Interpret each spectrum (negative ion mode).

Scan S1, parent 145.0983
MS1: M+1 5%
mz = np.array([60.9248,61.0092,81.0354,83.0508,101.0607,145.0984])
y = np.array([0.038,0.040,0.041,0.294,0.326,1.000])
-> Ion formula C6H13N2O2-; adduct and structure open. Observed at 13.6 min. Energy setting: 40.
Peak formulas, by exact mass: 81.0354 C5H5O- (CH8N2O lost); 83.0508 C5H7O- (CH6N2O lost); 101.0607 C5H9O2- (CH4N2 lost); 145.0984 precursor

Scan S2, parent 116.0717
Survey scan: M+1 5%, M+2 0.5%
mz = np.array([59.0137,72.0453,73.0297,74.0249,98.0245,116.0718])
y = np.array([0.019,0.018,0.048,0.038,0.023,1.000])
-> Ion formula C5H10NO2-; adduct and structure open. Likely class: Carboxylic acids and derivatives. Observed at 13.8 min. Energy setting: 40.
Peak formulas, by exact mass: 59.0137 C2H3O2- (C3H7N lost); 72.0453 C3H6NO- (C2H4O lost); 73.0297 C3H5O2- (C2H5N lost); 74.0249 C2H4NO2- (C3H6 lost); 116.0718 precursor

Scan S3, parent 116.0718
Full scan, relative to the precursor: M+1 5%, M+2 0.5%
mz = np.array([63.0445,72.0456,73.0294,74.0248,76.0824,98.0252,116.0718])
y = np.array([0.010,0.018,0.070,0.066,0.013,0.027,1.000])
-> Ion formula C5H10NO2-; adduct and structure open. Likely class: Carboxylic acids and derivatives. Observed at 13.6 min. Energy setting: 40.
Peak formulas, by exact mass: 63.0445 C2H7O2- (C3H3N lost); 72.0456 C3H6NO- (C2H4O lost); 73.0294 C3H5O2- (C2H5N lost); 74.0248 C2H4NO2- (C3H6 lost); 116.0718 precursor

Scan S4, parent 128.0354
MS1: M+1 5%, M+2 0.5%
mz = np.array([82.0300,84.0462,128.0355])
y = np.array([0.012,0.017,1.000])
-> Ion formula C5H6NO3-; adduct and structure open. Likely class: Carboxylic acids and derivatives. Observed at 13.7 min. Energy setting: 40.
Peak formulas, by exact mass: 82.0300 C4H4NO- (CH2O2 lost); 84.0462 C4H6NO- (CO2 lost); 128.0355 precursor

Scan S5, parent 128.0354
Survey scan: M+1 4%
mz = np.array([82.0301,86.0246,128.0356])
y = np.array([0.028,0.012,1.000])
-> Ion formula C5H6NO3-; adduct and structure open. Observed at 13.9 min. Energy setting: 40.
Peak formulas, by exact mass: 82.0301 C4H4NO- (CH2O2 lost); 86.0246 C3H4NO2- (C2H2O lost); 128.0356 precursor

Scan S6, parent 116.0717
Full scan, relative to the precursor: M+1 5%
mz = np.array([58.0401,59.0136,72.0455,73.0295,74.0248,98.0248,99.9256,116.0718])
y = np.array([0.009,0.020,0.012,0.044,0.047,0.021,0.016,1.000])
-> Ion formula C5H10NO2-; adduct and structure open. Likely class: Carboxylic acids and derivatives. Observed at 13.4 min. Energy setting: 40.
Peak formulas, by exact mass: 59.0136 C2H3O2- (C3H7N lost); 72.0455 C3H6NO- (C2H4O lost); 73.0295 C3H5O2- (C2H5N lost); 74.0248 C2H4NO2- (C3H6 lost); 116.0718 precursor

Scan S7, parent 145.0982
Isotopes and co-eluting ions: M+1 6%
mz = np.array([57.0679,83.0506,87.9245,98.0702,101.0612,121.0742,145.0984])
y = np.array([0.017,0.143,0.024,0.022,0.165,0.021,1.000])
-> Ion formula C6H13N2O2-; adduct and structure open. Observed at 13.3 min. Energy setting: 40.
Peak formulas, by exact mass: 83.0506 C5H7O- (CH6N2O lost); 101.0612 C5H9O2- (CH4N2 lost); 145.0984 precursor

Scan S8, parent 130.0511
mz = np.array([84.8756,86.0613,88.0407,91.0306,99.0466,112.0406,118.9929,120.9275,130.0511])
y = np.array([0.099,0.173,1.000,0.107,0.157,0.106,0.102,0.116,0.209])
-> Ion formula C5H8NO3-; adduct and structure open. Likely class: Carboxylic acids and derivatives. Observed at 13.8 min. Energy setting: 40.
Peak formulas, by exact mass: 86.0613 C4H8NO- (CO2 lost); 88.0407 C3H6NO2- (C2H2O lost); 112.0406 C5H6NO2- (H2O lost); 130.0511 precursor

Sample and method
Species: Mus musculus
Acquired on: Thermo Q Exactive Orbitrap
Sample: material: tumor interstitial fluid (pancreatic ductal adenocarcinoma); genotype: control (Arg1fl/fl); chromatography: HILIC; XBridge Amide (100 x 4.6mm,3.5um)
Project: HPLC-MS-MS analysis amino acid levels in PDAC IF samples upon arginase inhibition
